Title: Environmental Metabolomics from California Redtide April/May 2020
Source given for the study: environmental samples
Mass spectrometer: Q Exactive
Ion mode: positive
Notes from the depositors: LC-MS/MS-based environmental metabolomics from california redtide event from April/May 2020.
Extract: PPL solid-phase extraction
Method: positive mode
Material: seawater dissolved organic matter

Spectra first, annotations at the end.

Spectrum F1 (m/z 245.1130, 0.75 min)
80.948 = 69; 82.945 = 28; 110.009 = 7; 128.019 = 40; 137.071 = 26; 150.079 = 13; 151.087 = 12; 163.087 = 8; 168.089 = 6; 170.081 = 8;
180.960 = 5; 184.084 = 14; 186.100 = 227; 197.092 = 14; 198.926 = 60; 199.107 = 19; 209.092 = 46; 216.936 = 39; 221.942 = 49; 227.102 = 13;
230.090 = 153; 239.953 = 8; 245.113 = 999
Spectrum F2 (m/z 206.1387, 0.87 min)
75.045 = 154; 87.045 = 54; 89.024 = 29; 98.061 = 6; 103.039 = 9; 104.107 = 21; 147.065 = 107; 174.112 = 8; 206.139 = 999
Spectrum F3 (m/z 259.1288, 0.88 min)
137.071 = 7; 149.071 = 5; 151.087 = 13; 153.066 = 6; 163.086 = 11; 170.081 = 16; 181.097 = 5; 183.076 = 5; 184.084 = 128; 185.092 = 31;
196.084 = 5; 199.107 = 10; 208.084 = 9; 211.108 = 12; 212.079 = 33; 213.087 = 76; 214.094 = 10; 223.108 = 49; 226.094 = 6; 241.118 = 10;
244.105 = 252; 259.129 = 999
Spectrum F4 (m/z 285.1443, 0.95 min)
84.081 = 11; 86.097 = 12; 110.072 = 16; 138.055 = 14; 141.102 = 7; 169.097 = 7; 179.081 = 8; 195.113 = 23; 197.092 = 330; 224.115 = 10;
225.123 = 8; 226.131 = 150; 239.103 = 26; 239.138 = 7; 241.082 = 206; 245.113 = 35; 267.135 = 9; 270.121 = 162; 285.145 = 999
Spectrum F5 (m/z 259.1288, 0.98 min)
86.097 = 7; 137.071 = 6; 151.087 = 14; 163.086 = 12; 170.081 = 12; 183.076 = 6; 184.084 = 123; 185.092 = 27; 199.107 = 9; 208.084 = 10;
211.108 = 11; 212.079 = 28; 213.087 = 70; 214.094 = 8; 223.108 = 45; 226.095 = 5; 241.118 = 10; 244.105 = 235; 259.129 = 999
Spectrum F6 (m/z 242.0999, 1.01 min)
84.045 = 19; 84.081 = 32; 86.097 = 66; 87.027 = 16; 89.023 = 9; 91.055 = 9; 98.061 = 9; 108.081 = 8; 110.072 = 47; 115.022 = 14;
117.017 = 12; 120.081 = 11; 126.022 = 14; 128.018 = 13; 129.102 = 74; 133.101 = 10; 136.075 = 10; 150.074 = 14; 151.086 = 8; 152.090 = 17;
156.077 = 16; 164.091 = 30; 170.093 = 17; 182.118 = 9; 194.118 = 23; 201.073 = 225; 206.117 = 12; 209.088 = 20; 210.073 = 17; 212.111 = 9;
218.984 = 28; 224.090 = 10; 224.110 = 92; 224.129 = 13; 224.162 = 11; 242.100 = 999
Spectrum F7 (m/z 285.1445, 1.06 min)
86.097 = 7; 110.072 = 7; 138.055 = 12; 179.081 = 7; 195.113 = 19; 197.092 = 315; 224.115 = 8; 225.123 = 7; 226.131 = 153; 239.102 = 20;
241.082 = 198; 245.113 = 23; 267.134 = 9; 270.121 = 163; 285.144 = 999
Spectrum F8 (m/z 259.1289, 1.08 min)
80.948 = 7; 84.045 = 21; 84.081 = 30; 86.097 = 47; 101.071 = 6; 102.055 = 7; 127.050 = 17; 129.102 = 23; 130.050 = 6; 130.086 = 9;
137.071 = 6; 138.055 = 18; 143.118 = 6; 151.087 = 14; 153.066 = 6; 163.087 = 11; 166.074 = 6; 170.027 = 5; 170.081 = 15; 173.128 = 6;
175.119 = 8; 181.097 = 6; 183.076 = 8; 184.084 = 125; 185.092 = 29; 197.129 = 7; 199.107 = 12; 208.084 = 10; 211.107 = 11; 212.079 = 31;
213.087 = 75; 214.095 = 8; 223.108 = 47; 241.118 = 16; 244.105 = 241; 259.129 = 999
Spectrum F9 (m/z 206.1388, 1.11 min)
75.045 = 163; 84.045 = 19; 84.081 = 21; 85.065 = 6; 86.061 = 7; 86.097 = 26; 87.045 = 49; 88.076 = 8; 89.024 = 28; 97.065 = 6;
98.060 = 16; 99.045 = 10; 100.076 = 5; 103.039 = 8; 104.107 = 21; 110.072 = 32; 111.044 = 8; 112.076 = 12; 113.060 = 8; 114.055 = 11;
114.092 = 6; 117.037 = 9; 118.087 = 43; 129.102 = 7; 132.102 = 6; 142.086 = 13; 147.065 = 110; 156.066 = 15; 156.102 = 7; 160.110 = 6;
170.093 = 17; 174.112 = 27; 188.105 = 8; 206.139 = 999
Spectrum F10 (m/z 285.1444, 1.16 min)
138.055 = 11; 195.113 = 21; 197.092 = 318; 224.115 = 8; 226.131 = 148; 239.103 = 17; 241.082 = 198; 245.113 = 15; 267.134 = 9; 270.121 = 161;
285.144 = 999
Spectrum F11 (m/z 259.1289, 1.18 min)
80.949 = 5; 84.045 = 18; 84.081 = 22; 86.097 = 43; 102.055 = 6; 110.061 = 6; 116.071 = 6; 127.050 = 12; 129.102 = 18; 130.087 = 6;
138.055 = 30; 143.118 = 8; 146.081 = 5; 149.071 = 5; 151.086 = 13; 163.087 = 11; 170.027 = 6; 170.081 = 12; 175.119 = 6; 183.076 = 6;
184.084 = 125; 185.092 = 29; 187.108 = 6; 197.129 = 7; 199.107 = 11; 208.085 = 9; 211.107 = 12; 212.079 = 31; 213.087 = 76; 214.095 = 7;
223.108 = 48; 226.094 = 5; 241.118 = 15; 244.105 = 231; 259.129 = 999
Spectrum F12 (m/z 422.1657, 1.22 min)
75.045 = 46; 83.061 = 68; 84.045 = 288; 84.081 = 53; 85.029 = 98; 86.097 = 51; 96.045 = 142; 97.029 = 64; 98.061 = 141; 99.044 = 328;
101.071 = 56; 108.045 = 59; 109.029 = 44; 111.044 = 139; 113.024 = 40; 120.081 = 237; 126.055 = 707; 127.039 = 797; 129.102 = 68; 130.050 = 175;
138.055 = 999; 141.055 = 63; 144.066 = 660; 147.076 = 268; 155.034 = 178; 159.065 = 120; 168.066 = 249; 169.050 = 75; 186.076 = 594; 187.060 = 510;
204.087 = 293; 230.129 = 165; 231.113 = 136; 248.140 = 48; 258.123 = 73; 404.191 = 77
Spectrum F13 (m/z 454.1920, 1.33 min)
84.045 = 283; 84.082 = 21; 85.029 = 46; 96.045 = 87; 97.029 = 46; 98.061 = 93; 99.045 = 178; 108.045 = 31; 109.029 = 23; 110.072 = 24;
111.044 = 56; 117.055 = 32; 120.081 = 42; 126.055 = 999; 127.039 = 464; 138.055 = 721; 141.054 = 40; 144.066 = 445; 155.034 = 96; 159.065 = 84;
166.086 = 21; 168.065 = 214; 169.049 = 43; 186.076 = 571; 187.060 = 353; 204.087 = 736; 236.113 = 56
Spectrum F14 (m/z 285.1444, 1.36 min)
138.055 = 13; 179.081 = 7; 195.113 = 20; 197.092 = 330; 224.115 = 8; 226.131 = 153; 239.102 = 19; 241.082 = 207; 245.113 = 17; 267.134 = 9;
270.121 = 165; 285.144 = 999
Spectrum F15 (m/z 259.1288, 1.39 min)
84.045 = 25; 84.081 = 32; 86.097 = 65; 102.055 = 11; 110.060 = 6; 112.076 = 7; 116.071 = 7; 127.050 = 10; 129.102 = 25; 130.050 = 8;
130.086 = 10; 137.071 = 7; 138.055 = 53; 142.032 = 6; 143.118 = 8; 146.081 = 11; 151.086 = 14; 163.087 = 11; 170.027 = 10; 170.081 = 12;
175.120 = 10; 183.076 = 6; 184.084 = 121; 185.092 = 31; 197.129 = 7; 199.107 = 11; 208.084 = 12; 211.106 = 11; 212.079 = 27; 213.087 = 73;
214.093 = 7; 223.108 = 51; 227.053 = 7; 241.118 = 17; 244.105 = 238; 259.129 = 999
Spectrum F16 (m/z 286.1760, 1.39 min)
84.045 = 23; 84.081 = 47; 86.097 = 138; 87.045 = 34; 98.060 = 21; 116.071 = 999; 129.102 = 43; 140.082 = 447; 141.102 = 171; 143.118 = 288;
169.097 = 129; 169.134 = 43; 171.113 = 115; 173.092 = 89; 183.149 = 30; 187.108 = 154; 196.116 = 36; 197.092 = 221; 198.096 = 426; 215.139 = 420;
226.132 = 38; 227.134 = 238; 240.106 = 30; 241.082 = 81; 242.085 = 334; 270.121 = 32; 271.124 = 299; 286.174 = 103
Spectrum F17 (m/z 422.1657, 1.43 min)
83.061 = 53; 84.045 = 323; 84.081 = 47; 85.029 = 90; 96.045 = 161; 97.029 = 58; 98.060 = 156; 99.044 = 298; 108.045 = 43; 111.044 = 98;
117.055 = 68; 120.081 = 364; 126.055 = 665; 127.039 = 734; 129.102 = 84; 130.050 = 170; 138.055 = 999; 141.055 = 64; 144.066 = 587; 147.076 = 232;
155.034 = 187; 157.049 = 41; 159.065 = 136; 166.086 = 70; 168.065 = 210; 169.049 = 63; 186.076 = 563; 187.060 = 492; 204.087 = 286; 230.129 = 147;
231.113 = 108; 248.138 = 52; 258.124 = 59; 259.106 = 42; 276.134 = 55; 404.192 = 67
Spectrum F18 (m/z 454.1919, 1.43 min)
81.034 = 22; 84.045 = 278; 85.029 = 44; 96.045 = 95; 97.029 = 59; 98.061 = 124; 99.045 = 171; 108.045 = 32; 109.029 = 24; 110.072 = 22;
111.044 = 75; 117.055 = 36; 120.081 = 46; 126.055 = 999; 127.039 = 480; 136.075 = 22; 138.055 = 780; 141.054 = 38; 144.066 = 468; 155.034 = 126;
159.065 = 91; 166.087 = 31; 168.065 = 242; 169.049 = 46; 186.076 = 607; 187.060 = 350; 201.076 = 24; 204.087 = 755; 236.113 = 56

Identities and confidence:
F1 (245.1130): Composition C10H17N2O5+; not identified further. Likely class: Carboxylic acids and derivatives. Confidence 1.00.
Fragment ions: 245.113: precursor | 230.090: C9H14N2O5+• | 227.102: C10H15N2O4+ (H2O lost) | 209.092: C10H13N2O3+ (2 H2O lost) | 199.107: C9H15N2O3+ (CH2O2 lost) | 197.092: C9H13N2O3+ (CH4O2 lost) | 151.087: C8H11N2O+ (C2H6O4 lost) | 137.071: C7H9N2O+
F2 (206.1387): Composition C9H20NO4+; not identified further.
Fragment ions: 206.139: precursor | 174.112: C8H16NO3+ (CH4O lost) | 147.065: C6H11O4+ (C3H9N lost) | 104.107: C5H14NO+ | 103.039: C4H7O3+ | 98.061: C5H8NO+ | 89.024: C3H5O3+ | 87.045: C4H7O2+ | 75.045: C3H7O2+
F3 (259.1288): Ion C11H19N2O5+, likely [M+H]+ of C11H18N2O5; structure open. Confidence 1.00.
Possible structures for C11H18N2O5 [M+H]+ (probability): aplysiapalythine C, CN=C1CC(O)(CO)CC(NCC(=O)O)=C1OC: 29% | COC1=C(NC=C(O)CO)CC(O)(CO)CC1=N (in silico): 6% | not listed: 65%
Fragment ions: 259.129: precursor | 244.105: C10H16N2O5+• | 223.108: C11H15N2O3+ (2 H2O lost) | 213.087: C9H13N2O4+ (C2H6O lost) | 212.079: C9H12N2O4+• | 211.108: C10H15N2O3+ (CH4O2 lost) | 185.092: C8H13N2O3+ (C3H6O2 lost) | 184.084: C8H12N2O3+• | 170.081: C8H12NO3+ (C3H7NO2 lost) | 163.086: C9H11N2O+ (C2H8O4 lost) | 151.087: C8H11N2O+
F4 (285.1443): [M+H]+, C13H20N2O5, CC=CNC1=C(OC)C(=NCC(=O)O)CC(O)(CO)C1, Palythene [level 2] Alternative with the same formula: CCC=NC1=C(OC)C(=NCC(=O)O)CC(O)(CO)C1. Belongs to Organic acids and derivatives > Carboxylic acids and derivatives.
Fragment ions: 285.145: precursor | 270.121: C12H18N2O5+• | 267.135: C13H19N2O4+ (H2O lost) | 241.082: C10H13N2O5+ (C3H8 lost) | 239.103: C11H15N2O4+ (C2H6O lost) | 226.131: C11H18N2O3+• | 197.092: C9H13N2O3+ (C4H8O2 lost) | 195.113: C10H15N2O2+ (C3H6O3 lost) | 179.081: C9H11N2O2+ | 138.055: C7H8NO2+
F5 (259.1288): Ion C11H19N2O5+, likely [M+H]+ of C11H18N2O5; structure open.
Possible structures for C11H18N2O5 [M+H]+ (probability): aplysiapalythine C, CN=C1CC(O)(CO)CC(NCC(=O)O)=C1OC: 29% | COC1=C(NC=C(O)CO)CC(O)(CO)CC1=N (in silico): 6% | not listed: 65%
Fragment ions: 259.129: precursor | 244.105: C10H16N2O5+• | 241.118: C11H17N2O4+ (H2O lost) | 223.108: C11H15N2O3+ (2 H2O lost) | 213.087: C9H13N2O4+ (C2H6O lost) | 212.079: C9H12N2O4+• | 211.108: C10H15N2O3+ (CH4O2 lost) | 185.092: C8H13N2O3+ (C3H6O2 lost) | 184.084: C8H12N2O3+• | 170.081: C8H12NO3+ (C3H7NO2 lost) | 163.086: C9H11N2O+ (C2H8O4 lost) | 151.087: C8H11N2O+
F6 (242.0999): Ion C9H17NNaO5+, likely [M+Na]+ of C9H17NO5; structure open. Likely class: Organooxygen compounds. This ion alone may not settle the call.
Fragment ions: 242.100: precursor | 224.090: C9H15NNaO4+ (H2O lost) | 210.073: C8H13NNaO4+ (CH4O lost) | 201.073: C7H14NaO5+ (C2H3N lost) | 136.075: C8H10NO+ | 120.081: C8H10N+ | 98.061: C5H8NO+ | 86.097: C5H12N+ | 84.081: C5H10N+ | 84.045: C4H6NO+
F7 (285.1445): [M+H]+ of Palythene (C13H20N2O5); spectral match. CC=CNC1=C(OC)C(=NCC(=O)O)CC(O)(CO)C1 Alternative with the same formula: CCC=NC1=C(OC)C(=NCC(=O)O)CC(O)(CO)C1. Compound class: Carboxylic acids and derivatives.
Fragment ions: 285.144: precursor | 270.121: C12H18N2O5+• | 267.134: C13H19N2O4+ (H2O lost) | 241.082: C10H13N2O5+ (C3H8 lost) | 239.102: C11H15N2O4+ (C2H6O lost) | 226.131: C11H18N2O3+• | 197.092: C9H13N2O3+ (C4H8O2 lost) | 195.113: C10H15N2O2+ (C3H6O3 lost) | 179.081: C9H11N2O2+ | 138.055: C7H8NO2+
F8 (259.1289): Ion C11H19N2O5+, likely [M+H]+ of C11H18N2O5; structure open. Likely class: Carboxylic acids and derivatives. Confidence 0.94.
Fragment ions: 259.129: precursor | 244.105: C10H16N2O5+• | 241.118: C11H17N2O4+ (H2O lost) | 223.108: C11H15N2O3+ (2 H2O lost) | 213.087: C9H13N2O4+ (C2H6O lost) | 212.079: C9H12N2O4+• | 211.107: C10H15N2O3+ (CH4O2 lost) | 199.107: C9H15N2O3+ (C2H4O2 lost) | 185.092: C8H13N2O3+ (C3H6O2 lost) | 184.084: C8H12N2O3+• | 170.081: C8H12NO3+ (C3H7NO2 lost) | 163.087: C9H11N2O+ (C2H8O4 lost) | 151.087: C8H11N2O+ | 138.055: C7H8NO2+ | 129.102: C6H13N2O+ | 127.050: C5H7N2O2+ | 86.097: C5H12N+ | 84.081: C5H10N+ | 84.045: C4H6NO+
F9 (206.1388): Composition C9H20NO4+; not identified further.
Fragment ions: 206.139: precursor | 174.112: C8H16NO3+ (CH4O lost) | 156.102: C8H14NO2+ (CH6O2 lost) | 147.065: C6H11O4+ (C3H9N lost) | 142.086: C7H12NO2+ (C2H8O2 lost) | 118.087: C5H12NO2+ (C4H8O2 lost) | 113.060: C6H9O2+ (C3H11NO2 lost) | 112.076: C6H10NO+ (C3H10O3 lost) | 111.044: C6H7O2+ (C3H13NO2 lost) | 104.107: C5H14NO+ | 103.039: C4H7O3+ | 99.045: C5H7O2+ | 98.060: C5H8NO+ | 89.024: C3H5O3+ | 88.076: C4H10NO+ | 87.045: C4H7O2+ | 86.097: C5H12N+ | 86.061: C4H8NO+ | 84.081: C5H10N+ | 84.045: C4H6NO+ | 75.045: C3H7O2+
F10 (285.1444): C13H20N2O5, seen as [M+H]+. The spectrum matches Palythene, CC=CNC1=C(OC)C(=NCC(=O)O)CC(O)(CO)C1 (MSI level 2). Could also be CCC=NC1=C(OC)C(=NCC(=O)O)CC(O)(CO)C1. Class: Organic acids and derivatives / Carboxylic acids and derivatives.
Fragment ions: 285.144: precursor | 270.121: C12H18N2O5+• | 267.134: C13H19N2O4+ (H2O lost) | 241.082: C10H13N2O5+ (C3H8 lost) | 239.103: C11H15N2O4+ (C2H6O lost) | 226.131: C11H18N2O3+• | 197.092: C9H13N2O3+ (C4H8O2 lost) | 195.113: C10H15N2O2+ (C3H6O3 lost) | 138.055: C7H8NO2+
F11 (259.1289): Ion C11H19N2O5+, likely [M+H]+ of C11H18N2O5; structure open. Confidence 0.97.
Possible structures for C11H18N2O5 [M+H]+ (probability): aplysiapalythine C, CN=C1CC(O)(CO)CC(NCC(=O)O)=C1OC: 29% | COC1=C(NC=C(O)CO)CC(O)(CO)CC1=N (in silico): 6% | not listed: 65%
Fragment ions: 259.129: precursor | 244.105: C10H16N2O5+• | 241.118: C11H17N2O4+ (H2O lost) | 223.108: C11H15N2O3+ (2 H2O lost) | 213.087: C9H13N2O4+ (C2H6O lost) | 212.079: C9H12N2O4+• | 211.107: C10H15N2O3+ (CH4O2 lost) | 199.107: C9H15N2O3+ (C2H4O2 lost) | 185.092: C8H13N2O3+ (C3H6O2 lost) | 184.084: C8H12N2O3+• | 170.081: C8H12NO3+ (C3H7NO2 lost) | 163.087: C9H11N2O+ (C2H8O4 lost) | 151.086: C8H11N2O+ | 138.055: C7H8NO2+ | 129.102: C6H13N2O+ | 127.050: C5H7N2O2+ | 86.097: C5H12N+ | 84.081: C5H10N+ | 84.045: C4H6NO+
F12 (422.1657): Composition C17H28NO11+; not identified further. Likely class: Organooxygen compounds.
Fragment ions: 204.087: C8H14NO5+ | 187.060: C8H11O5+ | 186.076: C8H12NO4+ | 169.050: C8H9O4+ | 168.066: C8H10NO3+ | 159.065: C7H11O4+ | 155.034: C7H7O4+ | 144.066: C6H10NO3+ | 141.055: C7H9O3+ | 138.055: C7H8NO2+ | 130.050: C5H8NO3+ | 127.039: C6H7O3+ | 126.055: C6H8NO2+ | 120.081: C8H10N+ | 113.024: C5H5O3+ | 111.044: C6H7O2+ | 109.029: C6H5O2+ | 108.045: C6H6NO+ | 99.044: C5H7O2+ | 98.061: C5H8NO+ | 97.029: C5H5O2+ | 96.045: C5H6NO+ | 86.097: C5H12N+ | 85.029: C4H5O2+ | 84.081: C5H10N+ | 84.045: C4H6NO+ | 75.045: C3H7O2+
F13 (454.1920): Composition C18H32NO12+; not identified further. Likely class: Organooxygen compounds. Confidence 1.00.
Fragment ions: 236.113: C9H18NO6+ | 204.087: C8H14NO5+ | 187.060: C8H11O5+ | 186.076: C8H12NO4+ | 169.049: C8H9O4+ | 168.065: C8H10NO3+ | 159.065: C7H11O4+ | 155.034: C7H7O4+ | 144.066: C6H10NO3+ | 141.054: C7H9O3+ | 138.055: C7H8NO2+ | 127.039: C6H7O3+ | 126.055: C6H8NO2+ | 120.081: C8H10N+ | 111.044: C6H7O2+ | 99.045: C5H7O2+ | 98.061: C5H8NO+ | 97.029: C5H5O2+ | 96.045: C5H6NO+ | 85.029: C4H5O2+ | 84.045: C4H6NO+
F14 (285.1444): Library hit: Palythene; C13H20N2O5; [M+H]+; CC=CNC1=C(OC)C(=NCC(=O)O)CC(O)(CO)C1. Could also be CCC=NC1=C(OC)C(=NCC(=O)O)CC(O)(CO)C1. Belongs to Organic acids and derivatives > Carboxylic acids and derivatives.
Fragment ions: 285.144: precursor | 270.121: C12H18N2O5+• | 267.134: C13H19N2O4+ (H2O lost) | 241.082: C10H13N2O5+ (C3H8 lost) | 239.102: C11H15N2O4+ (C2H6O lost) | 226.131: C11H18N2O3+• | 197.092: C9H13N2O3+ (C4H8O2 lost) | 195.113: C10H15N2O2+ (C3H6O3 lost) | 179.081: C9H11N2O2+ | 138.055: C7H8NO2+
F15 (259.1288): Ion C11H19N2O5+, likely [M+H]+ of C11H18N2O5; structure open. Confidence 0.95.
Possible structures for C11H18N2O5 [M+H]+ (probability): aplysiapalythine C, CN=C1CC(O)(CO)CC(NCC(=O)O)=C1OC: 29% | COC1=C(NC=C(O)CO)CC(O)(CO)CC1=N (in silico): 6% | not listed: 65%
Fragment ions: 259.129: precursor | 244.105: C10H16N2O5+• | 241.118: C11H17N2O4+ (H2O lost) | 223.108: C11H15N2O3+ (2 H2O lost) | 213.087: C9H13N2O4+ (C2H6O lost) | 212.079: C9H12N2O4+• | 199.107: C9H15N2O3+ (C2H4O2 lost) | 185.092: C8H13N2O3+ (C3H6O2 lost) | 184.084: C8H12N2O3+• | 170.081: C8H12NO3+ (C3H7NO2 lost) | 163.087: C9H11N2O+ (C2H8O4 lost) | 151.086: C8H11N2O+ | 146.081: C6H12NO3+ | 138.055: C7H8NO2+ | 130.086: C6H12NO2+ | 129.102: C6H13N2O+ | 127.050: C5H7N2O2+ | 102.055: C4H8NO2+ | 86.097: C5H12N+ | 84.081: C5H10N+ | 84.045: C4H6NO+
F16 (286.1760): Ion C13H24N3O4+, likely [M+H]+ of C13H23N3O4; structure open.
Fragment ions: 286.174: precursor | 215.139: C10H19N2O3+ (C3H5NO lost) | 197.092: C9H13N2O3+ (C4H11NO lost) | 187.108: C8H15N2O3+ (C5H9NO lost) | 173.092: C7H13N2O3+ | 171.113: C8H15N2O2+ | 169.134: C9H17N2O+ | 169.097: C8H13N2O2+ | 143.118: C7H15N2O+ | 141.102: C7H13N2O+ | 140.082: C6H10N3O+ | 129.102: C6H13N2O+ | 116.071: C5H10NO2+ | 86.097: C5H12N+ | 84.081: C5H10N+
F17 (422.1657): Composition C17H28NO11+; not identified further. Likely class: Organooxygen compounds.
Fragment ions: 204.087: C8H14NO5+ | 187.060: C8H11O5+ | 186.076: C8H12NO4+ | 169.049: C8H9O4+ | 168.065: C8H10NO3+ | 166.086: C9H12NO2+ | 159.065: C7H11O4+ | 157.049: C7H9O4+ | 155.034: C7H7O4+ | 144.066: C6H10NO3+ | 141.055: C7H9O3+ | 138.055: C7H8NO2+ | 130.050: C5H8NO3+ | 127.039: C6H7O3+ | 126.055: C6H8NO2+ | 120.081: C8H10N+ | 117.055: C5H9O3+ | 111.044: C6H7O2+ | 108.045: C6H6NO+ | 99.044: C5H7O2+ | 98.060: C5H8NO+ | 97.029: C5H5O2+ | 96.045: C5H6NO+ | 85.029: C4H5O2+ | 84.081: C5H10N+ | 84.045: C4H6NO+
F18 (454.1919): Composition C18H32NO12+; not identified further. Likely class: Organooxygen compounds. Confidence 1.00.
Fragment ions: 236.113: C9H18NO6+ | 204.087: C8H14NO5+ | 187.060: C8H11O5+ | 186.076: C8H12NO4+ | 169.049: C8H9O4+ | 168.065: C8H10NO3+ | 159.065: C7H11O4+ | 155.034: C7H7O4+ | 144.066: C6H10NO3+ | 138.055: C7H8NO2+ | 127.039: C6H7O3+ | 126.055: C6H8NO2+ | 120.081: C8H10N+ | 111.044: C6H7O2+ | 99.045: C5H7O2+ | 98.061: C5H8NO+ | 97.029: C5H5O2+ | 96.045: C5H6NO+ | 85.029: C4H5O2+ | 84.045: C4H6NO+
